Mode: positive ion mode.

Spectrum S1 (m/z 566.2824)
- large [above 25% of base peak]: 185.092 [C8H13N2O3+],185.129 [C9H17N2O2+],157.097 [C7H13N2O2+],86.061 [C4H8NO+],283.129,566.285 [C26H40N5O9+ precursor],284.161 [C13H22N3O4+],213.123 [C10H17N2O3+],182.081 [C9H12NO3+]
- medium [5-25%]: 201.123 [C9H17N2O3+],385.208 [C17H29N4O6+],314.171,266.149,495.248,173.129 [C8H17N2O2+],367.199 [C17H27N4O5+],86.097 [C5H12N+],114.055 [C5H8NO2+],296.161 [C14H22N3O4+],136.076 [C8H10NO+],256.165,237.123 [C12H17N2O3+],142.050 [C6H8NO3+],238.156 [C12H20N3O2+]
- small [below 5%]: 165.055 [C9H9O3+],265.118 [C13H17N2O4+],341.181 [C14H29O9+],128.107 [C7H14NO+],199.109,101.072,84.045,97.029,102.056,83.050,235.939,129.851
Call: Ion C26H40N5O9+, likely [M+H]+ of C26H39N5O9; structure open. Class: Polypeptides. tR 3.2 min.

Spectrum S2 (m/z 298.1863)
- large [above 25% of base peak]: 135.102 [C6H15O3+],89.060 [C4H9O2+]
- medium [5-25%]: 75.045 [C3H7O2+],117.055 [C5H9O3+],103.039 [C4H7O3+],87.045 [C4H7O2+],280.191,117.091 [C6H13O2+],85.029 [C4H5O2+]
- small [below 5%]: 280.119,149.118 [C7H17O3+],253.164 [C11H25O6+ (CH3NO lost)],103.076 [C5H11O2+],133.086,111.044,129.055,234.112,147.065,262.109,252.124
Call: Ion C12H28NO7+, likely [M+NH4]+ of C12H24O7; structure open. tR 3.1 min.

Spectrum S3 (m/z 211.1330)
- large [above 25% of base peak]: 99.045 [C5H7O2+],95.050 [C6H7O+],109.065 [C7H9O+]
- medium [5-25%]: 169.122 [C10H17O2+ (C2H2O lost)],135.081 [C9H11O+ (C3H8O2 lost)],153.091 [C9H13O2+ (C3H6O lost)],95.086 [C7H11+],93.070 [C7H9+],151.112 [C10H15O+ (C2H4O2 lost)],165.091 [C10H13O2+ (C2H6O lost)],107.086 [C8H11+],81.071 [C6H9+],133.101 [C10H13+ (C2H6O3 lost)],151.076 [C9H11O2+ (C3H8O lost)],123.081 [C8H11O+ (C4H8O2 lost)],193.085,147.081 [C10H11O+ (C2H8O2 lost)],105.070 [C8H9+],109.102 [C8H13+],119.086 [C9H11+ (C3H8O3 lost)],175.112 [C12H15O+ (2 H2O lost)],121.101 [C9H13+ (C3H6O3 lost)],129.074,193.122 [C12H17O2+ (H2O lost)],149.060 [C9H9O2+ (C3H10O lost)],101.042
- small [below 5%]: 79.055 [C6H7+],81.034 [C5H5O+],111.081 [C7H11O+],153.055 [C8H9O3+ (C4H10 lost)],165.055,105.034,141.073,121.065,147.117,137.060
Call: The ion is C12H19O3+. tR 3.6 min.

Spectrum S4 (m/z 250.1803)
- large [above 25% of base peak]: 250.180 [C15H24NO2+ precursor],91.055 [C7H7+]
- medium [5-25%]: 158.118 [C8H16NO2+ (C7H8 lost)]
- small [below 5%]: 232.097,232.133,233.046,121.085,232.170,204.101
Call: Ion C15H24NO2+, likely [M]+ of C15H24NO2; structure open. tR 3.6 min.
Structure candidates, most likely first: C[N+](C)(CCCCCC(=O)O)Cc1ccccc1 as [M]+ (in silico): 0.21; 8-(benzylamino)octanoic acid, O=C(O)CCCCCCCNCc1ccccc1 as [M+H]+: 0.03; something else: 0.76

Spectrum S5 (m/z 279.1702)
- large [above 25% of base peak]: 86.097 [C5H12N+]
- medium [5-25%]: 220.097 [C12H14NO3+ (C3H9N lost)],279.173 [C15H23N2O3+ precursor],120.081 [C8H10N+],202.086 [C12H12NO2+ (C3H11NO lost)],166.086 [C9H12NO2+]
- small [below 5%]: 184.076
Call: Ion C15H23N2O3+, likely [M+H]+ of C15H22N2O3; structure open. Class: Carboxylic acids and derivatives. tR 4.0 min.

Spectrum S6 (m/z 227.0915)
- large [above 25% of base peak]: 167.070 [C9H11O3+ (C2H4O2 lost)],95.050 [C6H7O+]
- medium [5-25%]: 209.080 [C11H13O4+ (H2O lost)],199.060 [C9H11O5+ (C2H4 lost)],137.060 [C8H9O2+ (C3H6O3 lost)],227.092 [C11H15O5+ precursor],123.044 [C7H7O2+],181.050 [C9H9O4+ (C2H6O lost)],155.070 [C8H11O3+ (C3H4O2 lost)]
- small [below 5%]: 179.070 [C10H11O3+ (CH4O2 lost)],135.080 [C9H11O+ (C2H4O4 lost)],181.088,121.102 [C9H13+],191.107,107.086,209.114,163.112,149.096,97.065,145.101,93.070,135.044,123.081,121.065,91.055,149.060,197.081,163.075,199.087,105.070,100.113,109.065,165.091,125.060,131.086,79.055
Call: Ion C11H15O5+, likely [M+H]+ of C11H14O5; structure open. tR 3.9 min.

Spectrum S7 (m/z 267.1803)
- large [above 25% of base peak]: 89.060 [C4H9O2+],133.086 [C6H13O3+]
- medium [5-25%]: 151.097 [C6H15O4+],103.076 [C5H11O2+],99.081 [C6H11O+],221.131,249.124,87.045 [C4H7O2+]
- small [below 5%]: 75.045 [C3H7O2+],120.081,161.096,209.118,149.096,81.071,175.075,250.108,203.106,231.148,107.071,119.086,117.091,189.090,231.100,99.045,107.086,105.070,95.086,86.097,221.082,205.123,123.081,91.055,191.128,109.065,83.050,147.081
Call: Ion C12H27O6+, likely [M+H]+ of C12H26O6; structure open. tR 3.6 min.

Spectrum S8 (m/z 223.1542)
- large [above 25% of base peak]: 89.060 [C4H9O2+]
- medium [5-25%]: 103.076 [C5H11O2+],147.102 [C7H15O3+ (C3H8O2 lost)],107.071 [C4H11O3+],87.045 [C4H7O2+]
- small [below 5%]: 205.135,177.090,117.091,135.081,95.050,163.076,131.085,91.055,149.097,159.081,165.113,149.024,161.097,107.086,129.139,123.081,163.112,105.070
Call: Ion C10H23O5+, likely [M+H]+ of C10H22O5; structure open. Class: Organooxygen compounds. tR 3.1 min.
Structure candidates for C10H22O5 [M+H]+, most likely first: CC(O)COC(C)COCCOCCO (in silico): 0.16; 2-[2-[2-(2-hydroxyethoxy)ethoxy]propoxy]propan-1-ol, CC(CO)OCC(C)OCCOCCO: 0.08; CC(CO)OC(C)COCCOCCO (in silico): 0.03; something else: 0.73

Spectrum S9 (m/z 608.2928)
- large [above 25% of base peak]: 185.092 [C8H13N2O3+],185.128 [C9H17N2O2+],86.061 [C4H8NO+],307.129 [C15H19N2O5+],157.097 [C7H13N2O2+],608.296 [C28H42N5O10+ precursor],367.197 [C16H31O9+],296.160 [C14H22N3O4+],284.160 [C13H22N3O4+],213.123 [C10H17N2O3+]
- medium [5-25%]: 537.256 [C25H37N4O9+ (C3H5NO lost)],243.135 [C11H19N2O4+],266.150 [C13H20N3O3+],356.181,261.123 [C14H17N2O3+],136.076 [C8H10NO+],183.113 [C9H15N2O2+],256.166 [C12H22N3O3+],182.081 [C9H12NO3+],114.055 [C5H8NO2+],208.098 [C11H14NO3+],427.218,86.097 [C5H12N+],238.154,89.061 [C4H9O2+]
- small [below 5%]: 265.118,199.109 [C9H15N2O3+],293.115 [C14H17N2O5+],165.055 [C9H9O3+],167.081 [C8H11N2O2+],103.039 [C4H7O3+],215.139,142.050,84.045,111.092,201.124
Call: Ion C28H42N5O10+, likely [M+H]+ of C28H41N5O10; structure open. Class: Carboxylic acids and derivatives. tR 3.6 min.

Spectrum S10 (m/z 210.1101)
- large [above 25% of base peak]: 210.110 [C9H17NNaO3+ precursor]
- medium [5-25%]: 99.045 [C5H7O2+],81.034 [C5H5O+],192.138,151.075 [C9H11O2+ (H6NNaO lost)],109.065 [C7H9O+],164.107
- small [below 5%]: 192.101,122.060 [C7H8NO+ (C2H9NaO2 lost)],164.070,197.081,136.076 [C8H10NO+ (CH7NaO2 lost)],124.076 [C7H10NO+ (C2H7NaO2 lost)],81.071 [C6H9+],138.091 [C8H12NO+ (CH5NaO2 lost)],123.080 [C8H11O+ (CH6NNaO2 lost)],134.097 [C9H12N+ (H5NaO3 lost)],150.054,117.055 [C5H9O3+ (C4H8NNa lost)],151.063,150.091 [C9H12NO+ (H5NaO2 lost)],150.100,192.065,93.070 [C7H9+],185.081,136.112 [C9H14N+ (H3NaO3 lost)],91.055 [C7H7+],169.086 [C9H13O3+ (H4NNa lost)],147.080,98.060 [C5H8NO+],195.076,174.127,111.044 [C6H7O2+ (C3H10NNaO lost)],110.060 [C6H8NO+],79.055 [C6H7+],175.148
Call: Ion C9H17NNaO3+, likely [M+Na]+ of C9H17NO3; structure open. Another ion of the same compound would help confirm this. tR 4.0 min.

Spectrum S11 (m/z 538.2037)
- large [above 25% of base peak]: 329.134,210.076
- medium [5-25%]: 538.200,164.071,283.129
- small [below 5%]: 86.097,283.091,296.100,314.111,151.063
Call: Unassigned. tR 3.5 min.

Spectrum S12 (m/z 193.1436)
- large [above 25% of base peak]: 117.091 [C6H13O2+ (C3H8O2 lost)]
- medium [5-25%]: 147.081,119.086,135.081,109.102 [C8H13+ (CH8O4 lost)],133.101,133.065,105.070 [C8H9+ (CH12O4 lost)],91.055 [C7H7+],165.091,175.074,151.075,120.053,151.087,99.081 [C6H11O+ (C3H10O3 lost)],123.081 [C8H11O+ (CH10O3 lost)],81.071 [C6H9+],175.111,147.117,93.071 [C7H9+],119.050,107.086 [C8H11+ (CH10O4 lost)],95.086 [C7H11+ (C2H10O4 lost)],137.096,95.050 [C6H7O+ (C3H14O3 lost)],176.071,109.065 [C7H9O+ (C2H12O3 lost)],165.055
- small [below 5%]: 117.055,75.045 [C3H7O2+],151.112,147.044,137.060,79.055,99.045,175.087
Call: Ion C9H21O4+, likely [M+H]+ of C9H20O4; structure open. Class: Organooxygen compounds. tR 3.5 min.

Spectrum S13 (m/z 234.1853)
- large [above 25% of base peak]: 234.185 [C15H24NO+ precursor],216.175 [C15H22N+ (H2O lost)]
- medium [5-25%]: 130.123 [C7H16NO+]
- small [below 5%]: 160.112 [C11H14N+ (C4H10O lost)],159.104 [C11H13N+•],206.045,117.070 [C9H9+],112.113 [C7H14N+],216.140,120.081 [C8H10N+],171.102,216.102,91.055 [C7H7+],190.050,216.065,83.086,129.070,99.045,146.097,188.072,100.113,81.071,105.071,98.097,188.145,145.089,188.108,153.092,190.159,217.107
Call: Ion C15H24NO+, likely [M+H]+ of C15H23NO; structure open. tR 3.8 min.

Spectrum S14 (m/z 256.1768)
- large [above 25% of base peak]: 174.135 [C6H16N5O+ (C5H6O lost)],157.108 [C6H13N4O+ (C5H9NO lost)],256.176 [C11H22N5O2+ precursor],131.129 [C5H15N4+],239.150 [C11H19N4O2+ (NH3 lost)]
- medium [5-25%]: 114.103 [C5H12N3+],83.050 [C5H7O+],213.171 [C10H21N4O+ (HNCO lost)],115.087 [C5H11N2O+],107.086 [C8H11+],132.066,98.061 [C5H8NO+]
- small [below 5%]: 196.145,140.082,238.107,114.055,97.077,125.097
Call: Ion C11H22N5O2+, likely [M+H]+ of C11H21N5O2; structure open. tR 3.3 min.
Structure candidates for C11H21N5O2 [M+H]+, most likely first: CC(C)=CC(=O)NC(=N)NCCCCNC(N)=O (in silico): 0.19; something else: 0.81

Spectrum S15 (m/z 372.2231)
- large [above 25% of base peak]: 99.045 [C5H7O2+]
- medium [5-25%]: 117.055 [C5H9O3+],89.060 [C4H9O2+],161.081 [C7H13O4+],337.129,133.086 [C6H13O3+]
- small [below 5%]: 86.097,372.224 [C15H34NO9+ precursor],291.124,319.118,273.112,309.134,337.092,355.140,309.097,263.129,205.107,291.087,103.039
Call: Ion C15H34NO9+, likely [M+NH4]+ of C15H30O9; structure open. Class: Carboxylic acids and derivatives. tR 3.7 min.

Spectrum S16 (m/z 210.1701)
- large [above 25% of base peak]: 117.091 [C6H13O2+ (C3H11NO2 lost)],117.055,99.045 [C5H7O2+],81.034 [C5H5O+],193.144 [C9H21O4+ (NH3 lost)]
- medium [5-25%]: 197.081,192.101,175.133 [C9H19O3+ (H2O + NH3 lost)],164.107,192.137,164.069,93.070 [C7H9+],150.091,151.075
- small [below 5%]: 166.050,103.076 [C5H11O2+],99.081 [C6H11O+],84.081,192.175,185.081,94.066,168.102,178.086,192.066,109.065,81.070,150.128,105.070,165.091,123.080,79.055,122.060,169.085,111.044,150.102,182.118
Call: Ion C9H24NO4+, likely [M+NH4]+ of C9H20O4; structure open. Class: Organooxygen compounds. tR 3.4 min.

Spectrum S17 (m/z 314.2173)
- large [above 25% of base peak]: 89.060 [C4H9O2+],133.086 [C6H13O3+],297.191 [C13H29O7+ (NH3 lost)]
- medium [5-25%]: 239.149 [C10H23O6+ (C3H9NO lost)],177.112,195.123 [C8H19O5+],147.102 [C7H15O3+]
- small [below 5%]: 87.045 [C4H7O2+],103.076 [C5H11O2+],296.185,86.097,151.097,191.127,279.122,296.116
Call: Ion C13H32NO7+, likely [M+NH4]+ of C13H28O7; structure open. tR 3.4 min.

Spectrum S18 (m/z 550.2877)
- large [above 25% of base peak]: 169.097 [C8H13N2O2+],141.102 [C7H13N2O+],169.134 [C9H17N2O+],268.166 [C13H22N3O3+]
- medium [5-25%]: 283.129,550.291 [C26H40N5O8+ precursor],197.129 [C10H17N2O2+],369.214 [C17H29N4O5+],201.123 [C9H17N2O3+],182.081 [C9H12NO3+],250.155 [C13H20N3O2+],298.177 [C14H24N3O4+],351.202 [C16H31O8+],280.165 [C14H22N3O3+],89.060 [C4H9O2+],173.129 [C8H17N2O2+],133.086 [C6H13O3+],128.107 [C7H14NO+],240.171 [C12H22N3O2+],479.250 [C23H35N4O7+ (C3H5NO lost)],136.076 [C8H10NO+]
- small [below 5%]: 341.219,222.160 [C12H20N3O+],371.229 [C17H31N4O5+],86.097,265.118,364.187,461.239,98.061,165.055,130.050,237.123,293.114,514.267,532.280
Call: Ion C26H40N5O8+, likely [M+H]+ of C26H39N5O8; structure open. Class: Polypeptides. tR 3.3 min.
Structure candidates for C26H39N5O8 [M+H]+, most likely first: CC(N)C(=O)N1CCCC1C(=O)NC(C(=O)NC(C(=O)NC(Cc1ccc(O)cc1)C(=O)O)C(C)O)C(C)C (in silico): 0.16; something else: 0.84

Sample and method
Source given for the study: environmental samples
Instrument: Q Exactive
Preparation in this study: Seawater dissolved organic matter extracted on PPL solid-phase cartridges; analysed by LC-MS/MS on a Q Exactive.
Run details: material: seawater dissolved organic matter (PPL extract); setting: coastal survey (SMART); extract: PPL solid phase extraction
Project: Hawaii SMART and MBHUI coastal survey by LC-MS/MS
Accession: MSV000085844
